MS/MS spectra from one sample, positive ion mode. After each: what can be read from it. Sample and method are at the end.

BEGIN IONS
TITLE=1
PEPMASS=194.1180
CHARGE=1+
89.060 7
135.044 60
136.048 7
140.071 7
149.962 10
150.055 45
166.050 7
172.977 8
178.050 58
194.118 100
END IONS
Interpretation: The ion is C11H16NO2+. Confidence 0.98. Eluted at 0.5 min.
Peaks:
- 194.118 C11H16NO2+ (precursor)
- 150.055 C8H8NO2+
- 140.071 C7H10NO2+
- 135.044 C8H7O2+

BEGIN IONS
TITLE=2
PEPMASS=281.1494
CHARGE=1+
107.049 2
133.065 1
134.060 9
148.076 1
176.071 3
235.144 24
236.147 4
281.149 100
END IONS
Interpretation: Best ion formula, uncertain: C14H21N2O4+. Class: Carboxylic acids and derivatives. Confidence 0.90. Eluted at 0.6 min.
Peaks:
- 281.149 C14H21N2O4+ (precursor)
- 235.144 C13H19N2O2+
- 176.071 C10H10NO2+
- 148.076 C9H10NO+
- 134.060 C8H8NO+
- 133.065 C9H9O+
- 107.049 C7H7O+

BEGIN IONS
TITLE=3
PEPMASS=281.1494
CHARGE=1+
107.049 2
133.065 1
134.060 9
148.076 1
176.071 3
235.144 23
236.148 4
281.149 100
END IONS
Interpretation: Best ion formula, uncertain: C14H21N2O4+. Class: Carboxylic acids and derivatives. Confidence 0.90. Eluted at 0.7 min.
Candidates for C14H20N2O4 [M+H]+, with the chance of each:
- CCC(C)C(N=Cc1c(CO)cnc(C)c1O)C(=O)O, p=17%
- Val-Tyr, CC(C)C(N)C(=O)NC(Cc1ccc(O)cc1)C(=O)O, p=3%
- none of these, p=80%
Peaks:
- 281.149 C14H21N2O4+ (precursor)
- 235.144 C13H19N2O2+
- 176.071 C10H10NO2+
- 148.076 C9H10NO+
- 134.060 C8H8NO+
- 133.065 C9H9O+
- 107.049 C7H7O+

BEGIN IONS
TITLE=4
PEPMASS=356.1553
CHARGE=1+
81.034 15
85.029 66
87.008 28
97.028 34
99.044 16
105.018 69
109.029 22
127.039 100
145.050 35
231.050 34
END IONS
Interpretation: Likely formula C13H22O10 ([M+NH4]+, ion C13H26NO10+). Confidence 0.99. Eluted at 0.7 min.
Peaks:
- 145.050 C6H9O4+
- 127.039 C6H7O3+
- 109.029 C6H5O2+
- 105.018 C3H5O4+
- 99.044 C5H7O2+
- 97.028 C5H5O2+
- 87.008 C3H3O3+
- 85.029 C4H5O2+
- 81.034 C5H5O+

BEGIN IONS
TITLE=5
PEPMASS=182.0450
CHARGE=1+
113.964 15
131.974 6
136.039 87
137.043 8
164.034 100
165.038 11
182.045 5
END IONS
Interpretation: The ion is C8H8NO4+. Confidence 1.00. Eluted at 0.8 min.
Peaks:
- 182.045 C8H8NO4+ (precursor)
- 164.034 C8H6NO3+
- 136.039 C7H6NO2+

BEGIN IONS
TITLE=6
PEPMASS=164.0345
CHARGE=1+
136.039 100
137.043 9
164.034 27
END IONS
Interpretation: The ion is C8H6NO3+. Confidence 0.99. Eluted at 0.8 min.
Candidates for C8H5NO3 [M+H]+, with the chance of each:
- 6-hydroxy-1,3-benzoxazole-2-carbaldehyde, O=Cc1nc2ccc(O)cc2o1, p=24%
- 5-hydroxy-1,3-benzoxazole-2-carbaldehyde, O=Cc1nc2cc(O)ccc2o1, p=12%
- none of these, p=64%
Peaks:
- 164.034 C8H6NO3+ (precursor)
- 136.039 C7H6NO2+

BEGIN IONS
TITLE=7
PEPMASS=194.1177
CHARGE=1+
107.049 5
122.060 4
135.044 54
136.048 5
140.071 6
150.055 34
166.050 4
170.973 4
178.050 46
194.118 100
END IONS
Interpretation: The ion is C11H16NO2+. Confidence 0.98. Eluted at 0.8 min.
Peaks:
- 194.118 C11H16NO2+ (precursor)
- 150.055 C8H8NO2+
- 140.071 C7H10NO2+
- 135.044 C8H7O2+
- 122.060 C7H8NO+
- 107.049 C7H7O+

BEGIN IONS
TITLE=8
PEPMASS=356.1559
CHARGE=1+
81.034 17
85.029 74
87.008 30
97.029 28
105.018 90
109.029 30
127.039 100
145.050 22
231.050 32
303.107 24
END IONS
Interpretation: Likely formula C13H22O10 ([M+NH4]+, ion C13H26NO10+). Confidence 0.99. Eluted at 0.8 min.
Peaks:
- 303.107 C13H19O8+
- 145.050 C6H9O4+
- 127.039 C6H7O3+
- 109.029 C6H5O2+
- 105.018 C3H5O4+
- 97.029 C5H5O2+
- 87.008 C3H3O3+
- 85.029 C4H5O2+
- 81.034 C5H5O+

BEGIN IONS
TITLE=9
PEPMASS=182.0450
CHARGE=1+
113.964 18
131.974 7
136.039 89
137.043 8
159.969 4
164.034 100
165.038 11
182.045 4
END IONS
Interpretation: The ion is C8H8NO4+. Confidence 1.00. Eluted at 0.9 min.
Peaks:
- 182.045 C8H8NO4+ (precursor)
- 164.034 C8H6NO3+
- 136.039 C7H6NO2+

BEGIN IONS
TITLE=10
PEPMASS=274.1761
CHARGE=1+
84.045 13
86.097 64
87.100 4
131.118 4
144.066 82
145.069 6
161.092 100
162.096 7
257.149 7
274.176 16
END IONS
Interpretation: Likely formula C12H23N3O4 ([M+H]+, ion C12H24N3O4+). Class: Carboxylic acids and derivatives. Confidence 0.99. Eluted at 0.9 min.
Candidates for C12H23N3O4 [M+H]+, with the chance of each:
- COC(=O)C(CCC(N)=O)NC(=O)C(N)CC(C)C (in silico), p=13%
- CCC(C)C(N)C(=O)NC(CCC(N)=O)C(=O)OC (in silico), p=5%
- none of these, p=82%
Peaks:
- 274.176 C12H24N3O4+ (precursor)
- 257.149 C12H21N2O4+
- 161.092 C6H13N2O3+
- 144.066 C6H10NO3+
- 131.118 C6H15N2O+
- 86.097 C5H12N+
- 84.045 C4H6NO+

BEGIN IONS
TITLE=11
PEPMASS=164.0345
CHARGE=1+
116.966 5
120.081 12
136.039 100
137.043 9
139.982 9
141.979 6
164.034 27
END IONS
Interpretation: The ion is C8H6NO3+. Confidence 0.99. Eluted at 0.9 min.
Candidates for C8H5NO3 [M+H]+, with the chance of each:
- 6-hydroxy-1,3-benzoxazole-2-carbaldehyde, O=Cc1nc2ccc(O)cc2o1, p=24%
- 5-hydroxy-1,3-benzoxazole-2-carbaldehyde, O=Cc1nc2cc(O)ccc2o1, p=12%
- none of these, p=64%
Peaks:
- 164.034 C8H6NO3+ (precursor)
- 136.039 C7H6NO2+

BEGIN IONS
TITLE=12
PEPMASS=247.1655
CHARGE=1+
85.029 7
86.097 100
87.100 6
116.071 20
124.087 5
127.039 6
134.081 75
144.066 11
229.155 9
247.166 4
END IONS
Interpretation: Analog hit: Leu-Glu | CC(C)CC(N)C(=O)NC(CCC(=O)O)C(=O)O | [M+H]+ | delta -13.9793 | +H2 -O. That gives C11H22N2O4 ([M+H]+). The formula is firmer than the structure. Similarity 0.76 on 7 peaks. Eluted at 0.9 min.
Peaks:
- 247.166 C11H23N2O4+ (precursor)
- 229.155 C11H21N2O3+
- 134.081 C5H12NO3+
- 116.071 C5H10NO2+
- 86.097 C5H12N+
- 85.029 C4H5O2+

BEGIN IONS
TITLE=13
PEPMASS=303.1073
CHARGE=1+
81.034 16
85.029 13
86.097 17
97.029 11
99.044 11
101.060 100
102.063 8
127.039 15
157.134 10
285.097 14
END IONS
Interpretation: Formula only (level 4): ion C13H19O8+; adduct uncertain. Eluted at 0.9 min.
Peaks:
- 285.097 C13H17O7+
- 127.039 C6H7O3+
- 101.060 C5H9O2+
- 99.044 C5H7O2+
- 97.029 C5H5O2+
- 85.029 C4H5O2+
- 81.034 C5H5O+

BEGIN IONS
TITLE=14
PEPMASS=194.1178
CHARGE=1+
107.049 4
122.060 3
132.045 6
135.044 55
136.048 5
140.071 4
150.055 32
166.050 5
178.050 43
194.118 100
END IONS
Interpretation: The ion is C11H16NO2+. Confidence 0.98. Eluted at 0.9 min.
Peaks:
- 194.118 C11H16NO2+ (precursor)
- 150.055 C8H8NO2+
- 140.071 C7H10NO2+
- 135.044 C8H7O2+
- 132.045 C8H6NO+
- 122.060 C7H8NO+
- 107.049 C7H7O+

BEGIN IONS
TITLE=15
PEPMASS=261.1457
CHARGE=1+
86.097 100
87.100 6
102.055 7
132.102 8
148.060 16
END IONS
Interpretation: Formula C11H20N2O5, ion [M+H]+. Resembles Leu-Glu (CC(C)CC(N)C(=O)NC(CCC(=O)O)C(=O)O) but not peak for peak; possibly an isomer. The spectrum does not separate it from Isoleucylglutamate (CCC(C)C(N)C(=O)NC(CCC(=O)O)C(=O)O). Eluted at 0.9 min.
Peaks:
- 148.060 C5H10NO4+
- 102.055 C4H8NO2+
- 86.097 C5H12N+

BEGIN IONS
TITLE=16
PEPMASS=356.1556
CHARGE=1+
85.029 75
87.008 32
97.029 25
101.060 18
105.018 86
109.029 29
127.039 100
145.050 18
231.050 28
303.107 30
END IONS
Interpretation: Likely formula C13H22O10 ([M+NH4]+, ion C13H26NO10+). Confidence 0.99. Eluted at 0.9 min.
Peaks:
- 303.107 C13H19O8+
- 145.050 C6H9O4+
- 127.039 C6H7O3+
- 109.029 C6H5O2+
- 105.018 C3H5O4+
- 101.060 C5H9O2+
- 97.029 C5H5O2+
- 87.008 C3H3O3+
- 85.029 C4H5O2+

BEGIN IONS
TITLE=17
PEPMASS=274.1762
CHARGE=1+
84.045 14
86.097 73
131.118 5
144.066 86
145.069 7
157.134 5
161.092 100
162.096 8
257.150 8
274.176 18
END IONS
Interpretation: Likely formula C12H23N3O4 ([M+H]+, ion C12H24N3O4+). Class: Carboxylic acids and derivatives. Confidence 0.99. Eluted at 1.0 min.
Candidates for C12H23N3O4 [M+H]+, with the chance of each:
- COC(=O)C(CCC(N)=O)NC(=O)C(N)CC(C)C (in silico), p=13%
- CCC(C)C(N)C(=O)NC(CCC(N)=O)C(=O)OC (in silico), p=5%
- none of these, p=82%
Peaks:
- 274.176 C12H24N3O4+ (precursor)
- 257.150 C12H21N2O4+
- 161.092 C6H13N2O3+
- 157.134 C8H17N2O+
- 144.066 C6H10NO3+
- 131.118 C6H15N2O+
- 86.097 C5H12N+
- 84.045 C4H6NO+

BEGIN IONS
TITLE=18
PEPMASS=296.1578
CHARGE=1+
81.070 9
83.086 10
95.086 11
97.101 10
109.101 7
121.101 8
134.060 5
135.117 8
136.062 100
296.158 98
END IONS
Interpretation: Likely formula C12H23N3O4 ([M+Na]+, ion C12H23N3NaO4+). Class: Carboxylic acids and derivatives. Another ion of the same compound would help confirm this. Confidence 0.91. Eluted at 1.0 min.
Peaks:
- 296.158 C12H23N3NaO4+ (precursor)
- 135.117 C10H15+
- 134.060 C8H8NO+
- 121.101 C9H13+
- 109.101 C8H13+
- 97.101 C7H13+
- 95.086 C7H11+
- 83.086 C6H11+
- 81.070 C6H9+

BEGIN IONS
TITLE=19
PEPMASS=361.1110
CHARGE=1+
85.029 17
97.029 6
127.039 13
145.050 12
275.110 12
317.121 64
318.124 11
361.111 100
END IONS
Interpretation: Likely formula C13H22O10 ([M+Na]+, ion C13H22NaO10+). Confidence 0.93. Eluted at 1.0 min.
Peaks:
- 361.111 C13H22NaO10+ (precursor)
- 317.121 C12H22NaO8+
- 275.110 C10H20NaO7+
- 145.050 C6H9O4+
- 127.039 C6H7O3+
- 97.029 C5H5O2+
- 85.029 C4H5O2+

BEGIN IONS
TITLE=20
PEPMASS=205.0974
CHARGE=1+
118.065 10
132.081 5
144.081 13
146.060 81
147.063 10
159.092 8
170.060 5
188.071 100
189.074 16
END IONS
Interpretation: C11H12N2O2, seen as [M+H]+. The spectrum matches Tryptophan, NC(Cc1c[nH]c2ccccc12)C(=O)O (MSI level 2). The isomer O=C(O)CNCc1c[nH]c2ccccc12 fits about as well. Class: Organoheterocyclic compounds / Indoles and derivatives. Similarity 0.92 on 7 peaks. Eluted at 1.0 min.
Peaks:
- 188.071 C11H10NO2+
- 170.060 C11H8NO+
- 159.092 C10H11N2+
- 146.060 C9H8NO+
- 144.081 C10H10N+
- 132.081 C9H10N+
- 118.065 C8H8N+

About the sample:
Species: Zea mays with Bacillus subtilis
Acquired on: Q-Exactive
Preparation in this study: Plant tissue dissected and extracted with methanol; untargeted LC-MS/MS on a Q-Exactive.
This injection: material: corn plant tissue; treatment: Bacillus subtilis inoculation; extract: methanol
Data set: Corn-Bacillus Interaction V
